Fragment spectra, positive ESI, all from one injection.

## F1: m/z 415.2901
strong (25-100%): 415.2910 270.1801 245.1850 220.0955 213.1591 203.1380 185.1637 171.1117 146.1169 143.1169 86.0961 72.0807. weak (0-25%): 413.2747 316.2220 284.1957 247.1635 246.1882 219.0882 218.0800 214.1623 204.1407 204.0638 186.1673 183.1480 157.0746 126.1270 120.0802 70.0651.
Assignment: Ion C20H39N4O5+, likely [M+H]+ of C20H38N4O5; structure open. RT = 5.7 min.
Assigned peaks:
m/z 70.0651 C4H8N+
m/z 72.0807 C4H10N+
m/z 86.0961 C5H12N+
m/z 120.0802 C8H10N+
m/z 126.1270 C8H16N+
m/z 143.1169 C7H15N2O+
m/z 146.1169 C7H16NO2+
m/z 157.0746 C10H9N2+
m/z 171.1117 C8H15N2O2+
m/z 183.1480 C10H19N2O+
m/z 185.1637 C10H21N2O+
m/z 203.1380 C9H19N2O3+
m/z 204.0638 C11H10NO3+
m/z 213.1591 C11H21N2O2+
m/z 218.0800 C12H12NO3+
m/z 220.0955 C12H14NO3+
m/z 245.1850 C12H25N2O3+
m/z 247.1635 C11H23N2O4+
m/z 270.1801 C13H24N3O3+
m/z 284.1957 C14H26N3O3+
m/z 316.2220 C15H30N3O4+ (C5H9NO lost)
m/z 415.2910 C20H39N4O5+ (precursor)

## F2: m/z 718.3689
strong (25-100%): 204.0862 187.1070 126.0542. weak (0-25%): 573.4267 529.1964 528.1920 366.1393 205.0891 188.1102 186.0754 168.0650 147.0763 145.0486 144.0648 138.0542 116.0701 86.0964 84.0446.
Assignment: No confident match or formula. RT = 6.0 min

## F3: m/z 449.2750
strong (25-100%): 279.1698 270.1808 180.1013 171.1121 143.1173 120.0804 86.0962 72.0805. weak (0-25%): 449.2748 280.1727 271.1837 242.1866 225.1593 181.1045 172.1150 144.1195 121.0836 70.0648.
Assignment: Ion C23H37N4O5+, likely [M+H]+ of C23H36N4O5; structure open. Class: Polypeptides. RT = 6.2 min.
Assigned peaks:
m/z 70.0648 C4H8N+
m/z 72.0805 C4H10N+
m/z 86.0962 C5H12N+
m/z 120.0804 C8H10N+
m/z 143.1173 C7H15N2O+
m/z 171.1121 C8H15N2O2+
m/z 180.1013 C10H14NO2+
m/z 225.1593 C12H21N2O2+
m/z 270.1808 C13H24N3O3+
m/z 279.1698 C15H23N2O3+
m/z 449.2748 C23H37N4O5+ (precursor)

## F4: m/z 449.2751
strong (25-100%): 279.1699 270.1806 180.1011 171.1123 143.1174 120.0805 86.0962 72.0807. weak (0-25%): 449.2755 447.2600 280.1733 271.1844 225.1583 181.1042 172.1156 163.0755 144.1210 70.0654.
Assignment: Ion C23H37N4O5+, likely [M+H]+ of C23H36N4O5; structure open. RT = 6.3 min.
Assigned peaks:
m/z 70.0654 C4H8N+
m/z 72.0807 C4H10N+
m/z 86.0962 C5H12N+
m/z 120.0805 C8H10N+
m/z 143.1174 C7H15N2O+
m/z 163.0755 C10H11O2+
m/z 171.1123 C8H15N2O2+
m/z 180.1011 C10H14NO2+
m/z 225.1583 C12H21N2O2+
m/z 270.1806 C13H24N3O3+
m/z 279.1699 C15H23N2O3+
m/z 449.2755 C23H37N4O5+ (precursor)

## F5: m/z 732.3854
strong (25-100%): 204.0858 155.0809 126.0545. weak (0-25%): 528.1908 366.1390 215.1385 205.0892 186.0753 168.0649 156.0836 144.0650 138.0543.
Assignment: Unknown. RT = 6.3 min

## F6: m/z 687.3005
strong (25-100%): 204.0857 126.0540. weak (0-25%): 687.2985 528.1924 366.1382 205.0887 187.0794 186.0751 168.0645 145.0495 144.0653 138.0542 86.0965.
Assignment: Unknown. RT = 6.4 min

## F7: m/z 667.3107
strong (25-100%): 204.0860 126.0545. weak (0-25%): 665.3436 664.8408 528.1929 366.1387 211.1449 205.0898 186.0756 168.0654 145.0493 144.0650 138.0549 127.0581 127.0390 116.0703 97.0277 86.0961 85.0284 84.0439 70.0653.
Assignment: No annotation. RT = 6.0 min

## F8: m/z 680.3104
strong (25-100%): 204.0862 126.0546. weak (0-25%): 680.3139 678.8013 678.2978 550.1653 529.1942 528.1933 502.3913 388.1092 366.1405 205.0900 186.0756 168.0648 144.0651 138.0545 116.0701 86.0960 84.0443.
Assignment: Ion formula C30H50NO16+; adduct and structure open. Class: Organooxygen compounds. RT = 6.2 min.
Assigned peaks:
m/z 116.0701 C5H10NO2+
m/z 126.0546 C6H8NO2+
m/z 138.0545 C7H8NO2+
m/z 144.0651 C6H10NO3+
m/z 168.0648 C8H10NO3+
m/z 186.0756 C8H12NO4+
m/z 204.0862 C8H14NO5+
m/z 366.1405 C14H24NO10+
m/z 528.1933 C20H34NO15+
m/z 680.3139 C30H50NO16+ (precursor)

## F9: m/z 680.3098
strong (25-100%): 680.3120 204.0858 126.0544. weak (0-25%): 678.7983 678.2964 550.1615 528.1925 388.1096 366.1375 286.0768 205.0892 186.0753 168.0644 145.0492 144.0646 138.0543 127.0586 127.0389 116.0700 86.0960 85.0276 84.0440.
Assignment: Ion formula C30H50NO16+; adduct and structure open. Class: Organooxygen compounds. RT = 6.2 min.
Assigned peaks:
m/z 116.0700 C5H10NO2+
m/z 126.0544 C6H8NO2+
m/z 138.0543 C7H8NO2+
m/z 144.0646 C6H10NO3+
m/z 168.0644 C8H10NO3+
m/z 186.0753 C8H12NO4+
m/z 204.0858 C8H14NO5+
m/z 286.0768 C8H16NO10+
m/z 366.1375 C14H24NO10+
m/z 388.1096 C12H22NO13+
m/z 528.1925 C20H34NO15+
m/z 680.3120 C30H50NO16+ (precursor)

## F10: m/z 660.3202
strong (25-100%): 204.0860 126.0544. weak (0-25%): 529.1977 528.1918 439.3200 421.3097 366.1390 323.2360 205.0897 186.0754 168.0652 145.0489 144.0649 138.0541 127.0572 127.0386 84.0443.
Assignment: Unknown. RT = 6.3 min

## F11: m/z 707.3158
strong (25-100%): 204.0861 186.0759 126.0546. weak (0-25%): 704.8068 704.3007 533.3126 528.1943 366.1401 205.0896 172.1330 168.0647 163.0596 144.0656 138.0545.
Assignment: Not annotated. RT = 6.5 min

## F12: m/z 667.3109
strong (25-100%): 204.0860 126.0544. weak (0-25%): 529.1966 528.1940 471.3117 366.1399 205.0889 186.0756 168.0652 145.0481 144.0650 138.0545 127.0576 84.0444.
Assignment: Unassigned. RT = 5.9 min

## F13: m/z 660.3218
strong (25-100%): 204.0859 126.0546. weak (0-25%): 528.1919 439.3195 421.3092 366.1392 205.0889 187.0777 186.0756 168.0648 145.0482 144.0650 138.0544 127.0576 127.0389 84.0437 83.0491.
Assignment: No annotation. RT = 6.3 min

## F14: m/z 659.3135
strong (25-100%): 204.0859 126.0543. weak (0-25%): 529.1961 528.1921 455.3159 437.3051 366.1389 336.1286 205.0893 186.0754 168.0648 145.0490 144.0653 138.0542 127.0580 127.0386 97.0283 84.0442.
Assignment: No annotation. RT = 6.4 min

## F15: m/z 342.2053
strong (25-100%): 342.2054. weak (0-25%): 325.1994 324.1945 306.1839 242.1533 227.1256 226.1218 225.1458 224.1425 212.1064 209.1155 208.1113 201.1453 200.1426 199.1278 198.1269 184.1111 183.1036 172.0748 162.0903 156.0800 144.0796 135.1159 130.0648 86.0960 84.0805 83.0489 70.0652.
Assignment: Tentative composition C21H28NO3+. RT = 5.8 min.
Assigned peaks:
m/z 70.0652 C4H8N+
m/z 83.0489 C5H7O+
m/z 84.0805 C5H10N+
m/z 86.0960 C5H12N+
m/z 130.0648 C9H8N+
m/z 135.1159 C10H15+
m/z 144.0796 C10H10N+
m/z 156.0800 C11H10N+
m/z 162.0903 C10H12NO+
m/z 172.0748 C11H10NO+
m/z 183.1036 C13H13N+•
m/z 184.1111 C13H14N+
m/z 198.1269 C14H16N+
m/z 200.1426 C14H18N+
m/z 208.1113 C15H14N+
m/z 212.1064 C14H14NO+
m/z 224.1425 C16H18N+
m/z 226.1218 C15H16NO+
m/z 242.1533 C16H20NO+
m/z 306.1839 C21H24NO+ (2 H2O lost)
m/z 324.1945 C21H26NO2+ (H2O lost)
m/z 342.2054 C21H28NO3+ (precursor)

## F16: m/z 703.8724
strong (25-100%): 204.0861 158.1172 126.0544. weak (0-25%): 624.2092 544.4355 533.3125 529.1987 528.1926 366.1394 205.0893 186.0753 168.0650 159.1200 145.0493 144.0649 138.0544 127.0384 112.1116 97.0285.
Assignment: Not annotated. RT = 6.3 min

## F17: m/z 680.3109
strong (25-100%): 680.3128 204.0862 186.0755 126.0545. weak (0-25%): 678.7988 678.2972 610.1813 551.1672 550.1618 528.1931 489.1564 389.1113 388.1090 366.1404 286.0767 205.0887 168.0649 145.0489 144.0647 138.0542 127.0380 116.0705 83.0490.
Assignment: Ion formula C30H50NO16+; adduct and structure open. Class: Organooxygen compounds. RT = 6.3 min.
Assigned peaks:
m/z 83.0490 C5H7O+
m/z 126.0545 C6H8NO2+
m/z 138.0542 C7H8NO2+
m/z 144.0647 C6H10NO3+
m/z 168.0649 C8H10NO3+
m/z 186.0755 C8H12NO4+
m/z 204.0862 C8H14NO5+
m/z 286.0767 C8H16NO10+
m/z 366.1404 C14H24NO10+
m/z 388.1090 C12H22NO13+
m/z 489.1564 C21H29O13+
m/z 528.1931 C20H34NO15+
m/z 680.3128 C30H50NO16+ (precursor)

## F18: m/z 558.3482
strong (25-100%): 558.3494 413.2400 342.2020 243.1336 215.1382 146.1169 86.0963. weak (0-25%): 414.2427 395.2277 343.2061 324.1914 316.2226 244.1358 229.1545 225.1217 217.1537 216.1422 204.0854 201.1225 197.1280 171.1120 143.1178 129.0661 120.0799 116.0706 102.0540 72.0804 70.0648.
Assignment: Ion C26H48N5O8+, likely [M+H]+ of C26H47N5O8; structure open. Class: Polypeptides. RT = 6.0 min.
Assigned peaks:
m/z 70.0648 C4H8N+
m/z 72.0804 C4H10N+
m/z 86.0963 C5H12N+
m/z 102.0540 C4H8NO2+
m/z 116.0706 C5H10NO2+
m/z 120.0799 C8H10N+
m/z 129.0661 C5H9N2O2+
m/z 143.1178 C7H15N2O+
m/z 146.1169 C7H16NO2+
m/z 171.1120 C8H15N2O2+
m/z 197.1280 C10H17N2O2+
m/z 201.1225 C9H17N2O3+
m/z 204.0854 C8H14NO5+
m/z 215.1382 C10H19N2O3+
m/z 217.1537 C10H21N2O3+
m/z 225.1217 C11H17N2O3+
m/z 229.1545 C11H21N2O3+
m/z 243.1336 C11H19N2O4+
m/z 316.2226 C15H30N3O4+
m/z 324.1914 C16H26N3O4+
m/z 342.2020 C16H28N3O5+
m/z 395.2277 C19H31N4O5+
m/z 558.3494 C26H48N5O8+ (precursor)

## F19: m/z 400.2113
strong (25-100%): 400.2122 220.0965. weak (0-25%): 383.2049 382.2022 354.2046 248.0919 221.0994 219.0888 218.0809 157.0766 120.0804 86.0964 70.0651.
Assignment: Best formula C23H29NO5 as [M+H]+; not identified further. RT = 6.1 min.
Assigned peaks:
m/z 70.0651 C4H8N+
m/z 86.0964 C5H12N+
m/z 120.0804 C8H10N+
m/z 218.0809 C12H12NO3+
m/z 219.0888 C12H13NO3+•
m/z 220.0965 C12H14NO3+
m/z 248.0919 C13H14NO4+
m/z 354.2046 C22H28NO3+ (CH2O2 lost)
m/z 382.2022 C23H28NO4+ (H2O lost)
m/z 400.2122 C23H30NO5+ (precursor)

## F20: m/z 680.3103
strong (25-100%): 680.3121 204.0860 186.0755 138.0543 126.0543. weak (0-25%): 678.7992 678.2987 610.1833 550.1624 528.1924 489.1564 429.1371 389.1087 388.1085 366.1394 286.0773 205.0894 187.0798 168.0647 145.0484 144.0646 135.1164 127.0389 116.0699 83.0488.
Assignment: Ion formula C30H50NO16+; adduct and structure open. Class: Organooxygen compounds. RT = 6.3 min.
Assigned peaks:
m/z 83.0488 C5H7O+
m/z 126.0543 C6H8NO2+
m/z 138.0543 C7H8NO2+
m/z 144.0646 C6H10NO3+
m/z 145.0484 C6H9O4+
m/z 168.0647 C8H10NO3+
m/z 186.0755 C8H12NO4+
m/z 204.0860 C8H14NO5+
m/z 286.0773 C8H16NO10+
m/z 366.1394 C14H24NO10+
m/z 388.1085 C12H22NO13+
m/z 429.1371 C19H25O11+
m/z 528.1924 C20H34NO15+
m/z 680.3121 C30H50NO16+ (precursor)

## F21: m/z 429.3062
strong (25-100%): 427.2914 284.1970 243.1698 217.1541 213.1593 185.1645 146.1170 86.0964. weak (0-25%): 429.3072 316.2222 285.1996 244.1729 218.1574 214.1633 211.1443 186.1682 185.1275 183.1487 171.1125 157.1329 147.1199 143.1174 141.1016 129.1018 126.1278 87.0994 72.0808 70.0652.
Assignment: Ion C21H41N4O5+, likely [M+H]+ of C21H40N4O5; structure open. Class: Polypeptides. RT = 5.8 min.
Assigned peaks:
m/z 70.0652 C4H8N+
m/z 72.0808 C4H10N+
m/z 86.0964 C5H12N+
m/z 126.1278 C8H16N+
m/z 141.1016 C7H13N2O+
m/z 143.1174 C7H15N2O+
m/z 146.1170 C7H16NO2+
m/z 157.1329 C8H17N2O+
m/z 183.1487 C10H19N2O+
m/z 185.1275 C9H17N2O2+
m/z 185.1645 C10H21N2O+
m/z 211.1443 C11H19N2O2+
m/z 213.1593 C11H21N2O2+
m/z 217.1541 C10H21N2O3+
m/z 243.1698 C12H23N2O3+
m/z 284.1970 C14H26N3O3+
m/z 316.2222 C15H30N3O4+
m/z 429.3072 C21H41N4O5+ (precursor)

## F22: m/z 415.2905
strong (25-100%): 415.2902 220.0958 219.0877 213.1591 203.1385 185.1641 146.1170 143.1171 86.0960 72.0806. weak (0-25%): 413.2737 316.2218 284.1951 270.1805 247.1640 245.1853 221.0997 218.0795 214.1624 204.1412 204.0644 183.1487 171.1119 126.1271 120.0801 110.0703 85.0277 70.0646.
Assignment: Ion C20H39N4O5+, likely [M+H]+ of C20H38N4O5; structure open. RT = 5.8 min.
Assigned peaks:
m/z 70.0646 C4H8N+
m/z 72.0806 C4H10N+
m/z 85.0277 C4H5O2+
m/z 86.0960 C5H12N+
m/z 110.0703 C5H8N3+
m/z 120.0801 C8H10N+
m/z 126.1271 C8H16N+
m/z 143.1171 C7H15N2O+
m/z 146.1170 C7H16NO2+
m/z 171.1119 C8H15N2O2+
m/z 183.1487 C10H19N2O+
m/z 185.1641 C10H21N2O+
m/z 203.1385 C9H19N2O3+
m/z 204.0644 C11H10NO3+
m/z 213.1591 C11H21N2O2+
m/z 218.0795 C12H12NO3+
m/z 219.0877 C10H11N4O2+
m/z 220.0958 C12H14NO3+
m/z 245.1853 C12H25N2O3+
m/z 247.1640 C11H23N2O4+
m/z 270.1805 C13H24N3O3+
m/z 284.1951 C14H26N3O3+
m/z 316.2218 C15H30N3O4+ (C5H9NO lost)
m/z 415.2902 C20H39N4O5+ (precursor)

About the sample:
Sample origin: Melophlus (sponge)
Preparation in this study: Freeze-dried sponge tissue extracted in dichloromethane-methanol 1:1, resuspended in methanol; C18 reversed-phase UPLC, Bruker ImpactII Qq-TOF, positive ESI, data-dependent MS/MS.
Setting: Guam
Material: frozen sponge tissue
Extract: dichloromethane-methanol (1:1)
Method: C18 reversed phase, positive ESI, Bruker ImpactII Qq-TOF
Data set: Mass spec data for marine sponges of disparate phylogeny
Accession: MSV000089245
